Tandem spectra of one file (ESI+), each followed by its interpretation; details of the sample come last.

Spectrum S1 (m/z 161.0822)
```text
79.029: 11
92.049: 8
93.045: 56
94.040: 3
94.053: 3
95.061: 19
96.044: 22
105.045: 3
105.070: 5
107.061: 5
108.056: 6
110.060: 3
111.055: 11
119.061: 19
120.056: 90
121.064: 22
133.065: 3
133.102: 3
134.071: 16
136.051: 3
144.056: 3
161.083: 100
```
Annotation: Ion formula C8H9N4+; adduct and structure open. RT = 0.4 min.
Peak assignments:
- 161.083 = C8H9N4+ (precursor)
- 134.071 = C7H8N3+
- 121.064 = C6H7N3+•
- 120.056 = C6H6N3+
- 119.061 = C7H7N2+
- 108.056 = C5H6N3+
- 107.061 = C6H7N2+
- 95.061 = C5H7N2+
- 93.045 = C5H5N2+
- 92.049 = C6H6N+
- 79.029 = C4H3N2+

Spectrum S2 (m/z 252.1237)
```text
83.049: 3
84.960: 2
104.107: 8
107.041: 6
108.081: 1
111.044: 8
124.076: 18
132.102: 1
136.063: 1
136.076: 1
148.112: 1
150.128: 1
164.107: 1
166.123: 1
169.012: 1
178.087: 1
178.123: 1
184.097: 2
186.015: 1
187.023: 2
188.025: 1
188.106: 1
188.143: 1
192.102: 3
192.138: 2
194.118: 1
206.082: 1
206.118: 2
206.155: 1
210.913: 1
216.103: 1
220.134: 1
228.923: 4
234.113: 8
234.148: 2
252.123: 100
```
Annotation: Ion formula C13H18NO4+; adduct and structure open. RT = 0.7 min.
Peak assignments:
- 252.123 = C13H18NO4+ (precursor)
- 234.113 = C13H16NO3+
- 206.118 = C12H16NO2+
- 206.082 = C11H12NO3+
- 194.118 = C11H16NO2+
- 192.102 = C11H14NO2+
- 184.097 = C9H14NO3+
- 178.123 = C11H16NO+
- 178.087 = C10H12NO2+
- 166.123 = C10H16NO+
- 164.107 = C10H14NO+
- 150.128 = C10H16N+
- 148.112 = C10H14N+
- 136.076 = C8H10NO+
- 132.102 = C6H14NO2+
- 124.076 = C7H10NO+
- 111.044 = C6H7O2+
- 108.081 = C7H10N+
- 104.107 = C5H14NO+
- 83.049 = C5H7O+

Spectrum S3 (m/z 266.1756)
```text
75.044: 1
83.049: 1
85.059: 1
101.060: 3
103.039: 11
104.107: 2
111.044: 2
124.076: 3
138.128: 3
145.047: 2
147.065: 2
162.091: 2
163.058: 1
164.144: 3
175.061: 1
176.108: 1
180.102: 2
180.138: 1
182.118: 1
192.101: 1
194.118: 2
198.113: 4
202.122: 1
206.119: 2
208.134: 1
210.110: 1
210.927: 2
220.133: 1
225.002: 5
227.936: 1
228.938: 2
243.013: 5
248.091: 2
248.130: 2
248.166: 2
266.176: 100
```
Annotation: Ion formula C15H24NO3+; adduct and structure open. RT = 0.8 min.
Peak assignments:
- 266.176 = C15H24NO3+ (precursor)
- 220.133 = C13H18NO2+
- 208.134 = C12H18NO2+
- 198.113 = C10H16NO3+
- 194.118 = C11H16NO2+
- 182.118 = C10H16NO2+
- 180.138 = C11H18NO+
- 180.102 = C10H14NO2+
- 176.108 = C11H14NO+
- 164.144 = C11H18N+
- 162.091 = C10H12NO+
- 138.128 = C9H16N+
- 124.076 = C7H10NO+
- 111.044 = C6H7O2+
- 104.107 = C5H14NO+
- 103.039 = C4H7O3+
- 101.060 = C5H9O2+
- 83.049 = C5H7O+
- 75.044 = C3H7O2+

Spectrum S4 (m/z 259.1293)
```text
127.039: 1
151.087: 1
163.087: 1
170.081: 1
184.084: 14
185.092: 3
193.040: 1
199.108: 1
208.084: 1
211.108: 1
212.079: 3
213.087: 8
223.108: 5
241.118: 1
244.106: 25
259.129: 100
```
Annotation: Ion C11H19N2O5+, likely [M+H]+ of C11H18N2O5; structure open. RT = 0.9 min.
Peak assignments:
- 259.129 = C11H19N2O5+ (precursor)
- 244.106 = C10H16N2O5+•
- 241.118 = C11H17N2O4+
- 223.108 = C11H15N2O3+
- 213.087 = C9H13N2O4+
- 212.079 = C9H12N2O4+•
- 211.108 = C10H15N2O3+
- 199.108 = C9H15N2O3+
- 185.092 = C8H13N2O3+
- 184.084 = C8H12N2O3+•
- 170.081 = C8H12NO3+
- 163.087 = C9H11N2O+
- 151.087 = C8H11N2O+
Candidates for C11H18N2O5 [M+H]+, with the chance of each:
- 0.29 aplysiapalythine C, CN=C1CC(O)(CO)CC(NCC(=O)O)=C1OC
- 0.06 COC1=C(NC=C(O)CO)CC(O)(CO)CC1=N (in silico)
- 0.65 none of these

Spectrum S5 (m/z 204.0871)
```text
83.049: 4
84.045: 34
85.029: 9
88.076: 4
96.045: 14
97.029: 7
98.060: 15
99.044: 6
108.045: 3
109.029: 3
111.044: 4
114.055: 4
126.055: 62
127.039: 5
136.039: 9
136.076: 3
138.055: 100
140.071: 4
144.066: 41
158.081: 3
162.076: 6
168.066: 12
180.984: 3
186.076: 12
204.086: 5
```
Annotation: Ion formula C8H14NO5+; adduct and structure open. Possibly formed in the source. RT = 0.9 min.
Peak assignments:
- 204.086 = C8H14NO5+ (precursor)
- 186.076 = C8H12NO4+
- 168.066 = C8H10NO3+
- 162.076 = C6H12NO4+
- 144.066 = C6H10NO3+
- 140.071 = C7H10NO2+
- 138.055 = C7H8NO2+
- 136.039 = C7H6NO2+
- 127.039 = C6H7O3+
- 126.055 = C6H8NO2+
- 114.055 = C5H8NO2+
- 99.044 = C5H7O2+
- 98.060 = C5H8NO+
- 97.029 = C5H5O2+
- 96.045 = C5H6NO+
- 85.029 = C4H5O2+
- 84.045 = C4H6NO+

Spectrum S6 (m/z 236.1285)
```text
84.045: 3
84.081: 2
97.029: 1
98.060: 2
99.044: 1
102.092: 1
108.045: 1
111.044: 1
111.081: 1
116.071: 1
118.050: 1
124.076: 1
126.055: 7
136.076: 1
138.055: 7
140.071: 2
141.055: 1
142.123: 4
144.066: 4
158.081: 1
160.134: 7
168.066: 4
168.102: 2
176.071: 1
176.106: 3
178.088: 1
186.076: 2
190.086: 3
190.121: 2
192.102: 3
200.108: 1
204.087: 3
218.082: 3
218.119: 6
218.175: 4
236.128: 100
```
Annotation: Ion formula C13H18NO3+; adduct and structure open. RT = 1.0 min.
Peak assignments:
- 236.128 = C13H18NO3+ (precursor)
- 218.119 = C13H16NO2+
- 200.108 = C13H14NO+
- 192.102 = C11H14NO2+
- 190.086 = C11H12NO2+
- 176.071 = C10H10NO2+
- 168.102 = C9H14NO2+
- 168.066 = C8H10NO3+
- 158.081 = C7H12NO3+
- 144.066 = C6H10NO3+
- 141.055 = C7H9O3+
- 140.071 = C7H10NO2+
- 138.055 = C7H8NO2+
- 136.076 = C8H10NO+
- 126.055 = C6H8NO2+
- 124.076 = C7H10NO+
- 118.050 = C4H8NO3+
- 116.071 = C5H10NO2+
- 111.081 = C7H11O+
- 111.044 = C6H7O2+
- 108.045 = C6H6NO+
- 102.092 = C5H12NO+
- 99.044 = C5H7O2+
- 98.060 = C5H8NO+
- 97.029 = C5H5O2+
- 84.081 = C5H10N+
- 84.045 = C4H6NO+

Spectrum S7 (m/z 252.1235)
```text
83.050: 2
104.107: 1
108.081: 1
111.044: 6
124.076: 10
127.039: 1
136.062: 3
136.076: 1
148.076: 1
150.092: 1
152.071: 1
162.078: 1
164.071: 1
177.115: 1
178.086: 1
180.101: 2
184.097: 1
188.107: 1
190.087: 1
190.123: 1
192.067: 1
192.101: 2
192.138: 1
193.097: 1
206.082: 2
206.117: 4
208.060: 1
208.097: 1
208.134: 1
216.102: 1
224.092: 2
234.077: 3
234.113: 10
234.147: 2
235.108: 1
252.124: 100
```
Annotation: Ion formula C13H18NO4+; adduct and structure open. RT = 1.1 min.
Peak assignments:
- 252.124 = C13H18NO4+ (precursor)
- 234.113 = C13H16NO3+
- 224.092 = C11H14NO4+
- 216.102 = C13H14NO2+
- 208.134 = C12H18NO2+
- 208.097 = C11H14NO3+
- 208.060 = C10H10NO4+
- 206.082 = C11H12NO3+
- 192.067 = C10H10NO3+
- 190.123 = C12H16NO+
- 190.087 = C11H12NO2+
- 188.107 = C12H14NO+
- 184.097 = C9H14NO3+
- 178.086 = C10H12NO2+
- 177.115 = C11H15NO+•
- 164.071 = C9H10NO2+
- 152.071 = C8H10NO2+
- 150.092 = C9H12NO+
- 148.076 = C9H10NO+
- 136.076 = C8H10NO+
- 127.039 = C6H7O3+
- 124.076 = C7H10NO+
- 111.044 = C6H7O2+
- 108.081 = C7H10N+
- 104.107 = C5H14NO+
- 83.050 = C5H7O+

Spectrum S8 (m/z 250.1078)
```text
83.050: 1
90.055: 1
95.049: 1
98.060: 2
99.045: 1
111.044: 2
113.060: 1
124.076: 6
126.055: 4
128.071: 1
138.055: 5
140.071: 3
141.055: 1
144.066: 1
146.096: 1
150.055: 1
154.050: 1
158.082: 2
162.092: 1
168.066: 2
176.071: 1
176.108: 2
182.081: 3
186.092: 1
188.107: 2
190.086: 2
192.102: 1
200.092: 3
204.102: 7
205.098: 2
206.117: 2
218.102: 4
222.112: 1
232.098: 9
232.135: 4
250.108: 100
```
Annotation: Ion formula C13H16NO4+; adduct and structure open. RT = 1.1 min.
Peak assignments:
- 250.108 = C13H16NO4+ (precursor)
- 232.098 = C13H14NO3+
- 222.112 = C12H16NO3+
- 204.102 = C12H14NO2+
- 200.092 = C9H14NO4+
- 192.102 = C11H14NO2+
- 190.086 = C11H12NO2+
- 188.107 = C12H14NO+
- 186.092 = C12H12NO+
- 182.081 = C9H12NO3+
- 176.108 = C11H14NO+
- 176.071 = C10H10NO2+
- 168.066 = C8H10NO3+
- 162.092 = C10H12NO+
- 158.082 = C7H12NO3+
- 154.050 = C7H8NO3+
- 150.055 = C8H8NO2+
- 146.096 = C10H12N+
- 144.066 = C6H10NO3+
- 141.055 = C7H9O3+
- 140.071 = C7H10NO2+
- 138.055 = C7H8NO2+
- 128.071 = C6H10NO2+
- 126.055 = C6H8NO2+
- 124.076 = C7H10NO+
- 113.060 = C6H9O2+
- 111.044 = C6H7O2+
- 99.045 = C5H7O2+
- 98.060 = C5H8NO+
- 95.049 = C6H7O+
- 90.055 = C3H8NO2+
- 83.050 = C5H7O+

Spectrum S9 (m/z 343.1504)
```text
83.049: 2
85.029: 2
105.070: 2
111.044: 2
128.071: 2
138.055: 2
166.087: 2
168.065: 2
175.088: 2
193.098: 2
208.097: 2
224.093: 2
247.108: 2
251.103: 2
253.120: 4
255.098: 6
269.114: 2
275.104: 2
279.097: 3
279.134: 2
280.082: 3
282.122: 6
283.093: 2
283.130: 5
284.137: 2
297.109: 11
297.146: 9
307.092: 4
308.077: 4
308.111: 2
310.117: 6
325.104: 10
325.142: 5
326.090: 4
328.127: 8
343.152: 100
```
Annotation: Ion C15H23N2O7+, likely [M+H]+ of C15H22N2O7; structure open. Likely class: Carboxylic acids and derivatives. RT = 1.1 min.
Peak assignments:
- 343.152 = C15H23N2O7+ (precursor)
- 328.127 = C14H20N2O7+•
- 310.117 = C14H18N2O6+•
- 297.146 = C14H21N2O5+
- 297.109 = C13H17N2O6+
- 284.137 = C13H20N2O5+•
- 283.130 = C13H19N2O5+
- 283.093 = C12H15N2O6+
- 282.122 = C13H18N2O5+•
- 280.082 = C13H14NO6+
- 279.134 = C14H19N2O4+
- 269.114 = C12H17N2O5+
- 255.098 = C11H15N2O5+
- 251.103 = C12H15N2O4+
- 247.108 = C13H15N2O3+
- 208.097 = C11H14NO3+
- 193.098 = C10H13N2O2+
- 175.088 = C10H11N2O+
- 168.065 = C8H10NO3+
- 166.087 = C9H12NO2+
- 138.055 = C7H8NO2+
- 128.071 = C6H10NO2+
- 111.044 = C6H7O2+
- 105.070 = C8H9+
- 85.029 = C4H5O2+
- 83.049 = C5H7O+

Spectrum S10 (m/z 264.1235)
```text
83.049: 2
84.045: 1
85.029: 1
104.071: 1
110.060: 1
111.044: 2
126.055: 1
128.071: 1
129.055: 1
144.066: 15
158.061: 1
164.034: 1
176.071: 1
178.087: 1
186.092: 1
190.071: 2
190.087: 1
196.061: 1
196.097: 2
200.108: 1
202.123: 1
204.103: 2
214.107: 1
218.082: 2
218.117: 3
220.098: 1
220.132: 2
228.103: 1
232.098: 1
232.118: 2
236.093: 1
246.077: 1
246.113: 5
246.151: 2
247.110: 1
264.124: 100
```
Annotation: Ion formula C14H18NO4+; adduct and structure open. RT = 1.2 min.
Peak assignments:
- 264.124 = C14H18NO4+ (precursor)
- 246.113 = C14H16NO3+
- 236.093 = C12H14NO4+
- 232.098 = C13H14NO3+
- 228.103 = C14H14NO2+
- 220.098 = C12H14NO3+
- 218.117 = C13H16NO2+
- 218.082 = C12H12NO3+
- 214.107 = C10H16NO4+
- 204.103 = C12H14NO2+
- 202.123 = C13H16NO+
- 200.108 = C13H14NO+
- 196.097 = C10H14NO3+
- 196.061 = C9H10NO4+
- 190.087 = C11H12NO2+
- 186.092 = C12H12NO+
- 178.087 = C10H12NO2+
- 176.071 = C10H10NO2+
- 164.034 = C8H6NO3+
- 158.061 = C10H8NO+
- 144.066 = C6H10NO3+
- 129.055 = C6H9O3+
- 128.071 = C6H10NO2+
- 126.055 = C6H8NO2+
- 111.044 = C6H7O2+
- 110.060 = C6H8NO+
- 104.071 = C4H10NO2+
- 85.029 = C4H5O2+
- 84.045 = C4H6NO+
- 83.049 = C5H7O+

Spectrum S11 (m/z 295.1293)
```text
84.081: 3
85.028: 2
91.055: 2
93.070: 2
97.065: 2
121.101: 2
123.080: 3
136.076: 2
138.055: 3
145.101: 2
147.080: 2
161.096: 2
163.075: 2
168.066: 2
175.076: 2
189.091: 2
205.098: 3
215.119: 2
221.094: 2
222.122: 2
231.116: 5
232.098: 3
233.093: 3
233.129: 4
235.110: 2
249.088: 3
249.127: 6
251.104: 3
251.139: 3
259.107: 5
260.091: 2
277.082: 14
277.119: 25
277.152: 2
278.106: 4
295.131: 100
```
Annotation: Ion formula C14H19N2O5+; adduct and structure open. RT = 1.2 min.
Peak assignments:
- 295.131 = C14H19N2O5+ (precursor)
- 277.119 = C14H17N2O4+
- 260.091 = C14H14NO4+
- 259.107 = C14H15N2O3+
- 251.139 = C13H19N2O3+
- 251.104 = C12H15N2O4+
- 249.088 = C12H13N2O4+
- 233.129 = C13H17N2O2+
- 233.093 = C12H13N2O3+
- 232.098 = C13H14NO3+
- 215.119 = C13H15N2O+
- 205.098 = C11H13N2O2+
- 189.091 = C12H13O2+
- 175.076 = C11H11O2+
- 168.066 = C8H10NO3+
- 163.075 = C10H11O2+
- 161.096 = C11H13O+
- 147.080 = C10H11O+
- 145.101 = C11H13+
- 138.055 = C7H8NO2+
- 136.076 = C8H10NO+
- 123.080 = C8H11O+
- 121.101 = C9H13+
- 97.065 = C6H9O+
- 93.070 = C7H9+
- 91.055 = C7H7+
- 85.028 = C4H5O2+
- 84.081 = C5H10N+

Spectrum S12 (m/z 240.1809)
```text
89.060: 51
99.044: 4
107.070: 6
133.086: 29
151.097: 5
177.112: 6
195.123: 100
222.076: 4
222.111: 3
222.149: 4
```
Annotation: Ion C10H26NO5+, likely [M+NH4]+ of C10H22O5; structure open. RT = 1.2 min.
Peak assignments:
- 195.123 = C8H19O5+
- 177.112 = C8H17O4+
- 151.097 = C6H15O4+
- 107.070 = C4H11O3+
- 89.060 = C4H9O2+
Candidates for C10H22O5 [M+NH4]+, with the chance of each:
- 0.43 3,6,9,12-Tetraoxatetradecan-1-ol, CCOCCOCCOCCOCCO
- 0.57 none of these

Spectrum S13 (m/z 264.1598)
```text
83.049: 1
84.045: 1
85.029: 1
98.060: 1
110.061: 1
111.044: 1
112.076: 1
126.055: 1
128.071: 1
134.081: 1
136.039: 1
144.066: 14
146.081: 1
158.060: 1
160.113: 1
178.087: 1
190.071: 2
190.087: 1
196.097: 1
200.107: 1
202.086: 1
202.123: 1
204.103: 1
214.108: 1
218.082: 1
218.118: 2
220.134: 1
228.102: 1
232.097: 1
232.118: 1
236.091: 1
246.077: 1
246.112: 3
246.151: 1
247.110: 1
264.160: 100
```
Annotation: Ion formula C15H22NO3+; adduct and structure open. RT = 1.3 min.
Peak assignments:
- 264.160 = C15H22NO3+ (precursor)
- 220.134 = C13H18NO2+
- 218.118 = C13H16NO2+
- 204.103 = C12H14NO2+
- 202.123 = C13H16NO+
- 202.086 = C12H12NO2+
- 200.107 = C13H14NO+
- 196.097 = C10H14NO3+
- 190.087 = C11H12NO2+
- 178.087 = C10H12NO2+
- 160.113 = C11H14N+
- 146.081 = C6H12NO3+
- 144.066 = C6H10NO3+
- 136.039 = C7H6NO2+
- 128.071 = C6H10NO2+
- 126.055 = C6H8NO2+
- 112.076 = C6H10NO+
- 111.044 = C6H7O2+
- 110.061 = C6H8NO+
- 98.060 = C5H8NO+
- 85.029 = C4H5O2+
- 84.045 = C4H6NO+
- 83.049 = C5H7O+

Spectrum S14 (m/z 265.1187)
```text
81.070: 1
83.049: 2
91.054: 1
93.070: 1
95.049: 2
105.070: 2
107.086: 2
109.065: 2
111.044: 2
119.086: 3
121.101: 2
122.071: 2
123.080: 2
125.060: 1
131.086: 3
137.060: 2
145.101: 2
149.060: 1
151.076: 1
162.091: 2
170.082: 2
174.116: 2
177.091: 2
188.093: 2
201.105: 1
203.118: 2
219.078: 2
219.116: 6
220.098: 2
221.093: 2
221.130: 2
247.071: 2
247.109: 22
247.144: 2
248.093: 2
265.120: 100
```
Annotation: Ion formula C13H17N2O4+; adduct and structure open. RT = 1.4 min.
Peak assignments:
- 265.120 = C13H17N2O4+ (precursor)
- 248.093 = C13H14NO4+
- 247.109 = C13H15N2O3+
- 221.093 = C11H13N2O3+
- 220.098 = C12H14NO3+
- 219.078 = C11H11N2O3+
- 203.118 = C12H15N2O+
- 188.093 = C8H14NO4+
- 177.091 = C11H13O2+
- 170.082 = C8H12NO3+
- 162.091 = C10H12NO+
- 151.076 = C9H11O2+
- 149.060 = C9H9O2+
- 145.101 = C11H13+
- 137.060 = C8H9O2+
- 131.086 = C10H11+
- 125.060 = C7H9O2+
- 123.080 = C8H11O+
- 121.101 = C9H13+
- 119.086 = C9H11+
- 111.044 = C6H7O2+
- 109.065 = C7H9O+
- 107.086 = C8H11+
- 105.070 = C8H9+
- 95.049 = C6H7O+
- 93.070 = C7H9+
- 91.054 = C7H7+
- 83.049 = C5H7O+
- 81.070 = C6H9+

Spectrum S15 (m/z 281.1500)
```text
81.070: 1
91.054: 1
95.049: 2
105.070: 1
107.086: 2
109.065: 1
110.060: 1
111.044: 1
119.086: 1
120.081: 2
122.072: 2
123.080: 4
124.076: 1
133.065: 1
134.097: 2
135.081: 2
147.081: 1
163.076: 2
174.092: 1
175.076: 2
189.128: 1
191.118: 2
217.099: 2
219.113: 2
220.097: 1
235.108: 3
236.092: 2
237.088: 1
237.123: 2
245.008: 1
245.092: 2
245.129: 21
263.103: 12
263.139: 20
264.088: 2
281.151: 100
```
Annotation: Ion formula C14H21N2O4+; adduct and structure open. RT = 1.6 min.
Peak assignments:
- 281.151 = C14H21N2O4+ (precursor)
- 263.139 = C14H19N2O3+
- 245.129 = C14H17N2O2+
- 237.123 = C12H17N2O3+
- 237.088 = C11H13N2O4+
- 236.092 = C12H14NO4+
- 235.108 = C12H15N2O3+
- 220.097 = C12H14NO3+
- 219.113 = C12H15N2O2+
- 191.118 = C11H15N2O+
- 189.128 = C13H17O+
- 175.076 = C11H11O2+
- 174.092 = C11H12NO+
- 163.076 = C10H11O2+
- 147.081 = C10H11O+
- 135.081 = C9H11O+
- 134.097 = C9H12N+
- 133.065 = C9H9O+
- 124.076 = C7H10NO+
- 123.080 = C8H11O+
- 120.081 = C8H10N+
- 119.086 = C9H11+
- 111.044 = C6H7O2+
- 110.060 = C6H8NO+
- 109.065 = C7H9O+
- 107.086 = C8H11+
- 105.070 = C8H9+
- 95.049 = C6H7O+
- 91.054 = C7H7+
- 81.070 = C6H9+

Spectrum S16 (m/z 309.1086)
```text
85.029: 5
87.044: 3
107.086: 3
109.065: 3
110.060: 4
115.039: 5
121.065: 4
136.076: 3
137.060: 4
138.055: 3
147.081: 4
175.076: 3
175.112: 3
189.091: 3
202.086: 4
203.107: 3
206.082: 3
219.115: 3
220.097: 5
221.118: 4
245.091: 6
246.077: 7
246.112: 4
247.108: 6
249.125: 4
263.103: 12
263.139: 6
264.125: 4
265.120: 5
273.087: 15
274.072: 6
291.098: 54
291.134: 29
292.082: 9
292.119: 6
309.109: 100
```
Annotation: Ion formula C14H17N2O6+; adduct and structure open. RT = 1.6 min.
Peak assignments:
- 309.109 = C14H17N2O6+ (precursor)
- 292.082 = C14H14NO6+
- 291.098 = C14H15N2O5+
- 274.072 = C14H12NO5+
- 273.087 = C14H13N2O4+
- 265.120 = C13H17N2O4+
- 263.103 = C13H15N2O4+
- 247.108 = C13H15N2O3+
- 246.077 = C13H12NO4+
- 221.118 = C13H17O3+
- 220.097 = C12H14NO3+
- 206.082 = C11H12NO3+
- 203.107 = C13H15O2+
- 202.086 = C12H12NO2+
- 189.091 = C12H13O2+
- 175.112 = C12H15O+
- 175.076 = C11H11O2+
- 147.081 = C10H11O+
- 138.055 = C7H8NO2+
- 137.060 = C8H9O2+
- 136.076 = C8H10NO+
- 121.065 = C8H9O+
- 115.039 = C5H7O3+
- 110.060 = C6H8NO+
- 109.065 = C7H9O+
- 107.086 = C8H11+
- 87.044 = C4H7O2+
- 85.029 = C4H5O2+

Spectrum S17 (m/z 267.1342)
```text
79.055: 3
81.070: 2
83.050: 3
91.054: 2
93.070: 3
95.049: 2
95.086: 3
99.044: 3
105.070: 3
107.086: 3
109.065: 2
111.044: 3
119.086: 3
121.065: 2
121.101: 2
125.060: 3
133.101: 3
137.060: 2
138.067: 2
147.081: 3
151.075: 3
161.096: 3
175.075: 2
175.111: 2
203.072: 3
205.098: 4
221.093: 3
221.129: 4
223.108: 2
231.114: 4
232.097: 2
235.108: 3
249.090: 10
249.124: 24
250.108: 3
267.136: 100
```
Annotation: Ion formula C13H19N2O4+; adduct and structure open. RT = 1.8 min.
Peak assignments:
- 267.136 = C13H19N2O4+ (precursor)
- 250.108 = C13H16NO4+
- 249.124 = C13H17N2O3+
- 235.108 = C12H15N2O3+
- 232.097 = C13H14NO3+
- 231.114 = C13H15N2O2+
- 223.108 = C11H15N2O3+
- 221.129 = C12H17N2O2+
- 221.093 = C11H13N2O3+
- 205.098 = C11H13N2O2+
- 203.072 = C12H11O3+
- 175.111 = C12H15O+
- 175.075 = C11H11O2+
- 161.096 = C11H13O+
- 151.075 = C9H11O2+
- 147.081 = C10H11O+
- 137.060 = C8H9O2+
- 133.101 = C10H13+
- 125.060 = C7H9O2+
- 121.101 = C9H13+
- 121.065 = C8H9O+
- 119.086 = C9H11+
- 111.044 = C6H7O2+
- 109.065 = C7H9O+
- 107.086 = C8H11+
- 105.070 = C8H9+
- 99.044 = C5H7O2+
- 95.086 = C7H11+
- 95.049 = C6H7O+
- 93.070 = C7H9+
- 91.054 = C7H7+
- 83.050 = C5H7O+
- 81.070 = C6H9+
- 79.055 = C6H7+

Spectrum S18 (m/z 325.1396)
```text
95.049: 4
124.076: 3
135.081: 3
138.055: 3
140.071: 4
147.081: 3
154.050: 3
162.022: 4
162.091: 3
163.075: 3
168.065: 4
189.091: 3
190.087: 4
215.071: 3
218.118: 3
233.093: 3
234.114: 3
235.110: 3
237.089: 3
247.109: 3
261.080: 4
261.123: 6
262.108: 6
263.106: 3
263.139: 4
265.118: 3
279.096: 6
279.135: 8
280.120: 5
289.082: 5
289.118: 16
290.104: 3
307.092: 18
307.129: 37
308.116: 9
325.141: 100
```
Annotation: Ion formula C15H21N2O6+; adduct and structure open. RT = 1.8 min.
Peak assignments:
- 325.141 = C15H21N2O6+ (precursor)
- 307.129 = C15H19N2O5+
- 289.118 = C15H17N2O4+
- 279.135 = C14H19N2O4+
- 265.118 = C13H17N2O4+
- 263.139 = C14H19N2O3+
- 262.108 = C14H16NO4+
- 261.123 = C14H17N2O3+
- 247.109 = C13H15N2O3+
- 234.114 = C13H16NO3+
- 233.093 = C12H13N2O3+
- 218.118 = C13H16NO2+
- 215.071 = C13H11O3+
- 190.087 = C11H12NO2+
- 189.091 = C12H13O2+
- 168.065 = C8H10NO3+
- 163.075 = C10H11O2+
- 162.091 = C10H12NO+
- 154.050 = C7H8NO3+
- 147.081 = C10H11O+
- 140.071 = C7H10NO2+
- 138.055 = C7H8NO2+
- 135.081 = C9H11O+
- 124.076 = C7H10NO+
- 95.049 = C6H7O+

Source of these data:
Source given for the study: environmental samples
Acquired on: Q Exactive
Material: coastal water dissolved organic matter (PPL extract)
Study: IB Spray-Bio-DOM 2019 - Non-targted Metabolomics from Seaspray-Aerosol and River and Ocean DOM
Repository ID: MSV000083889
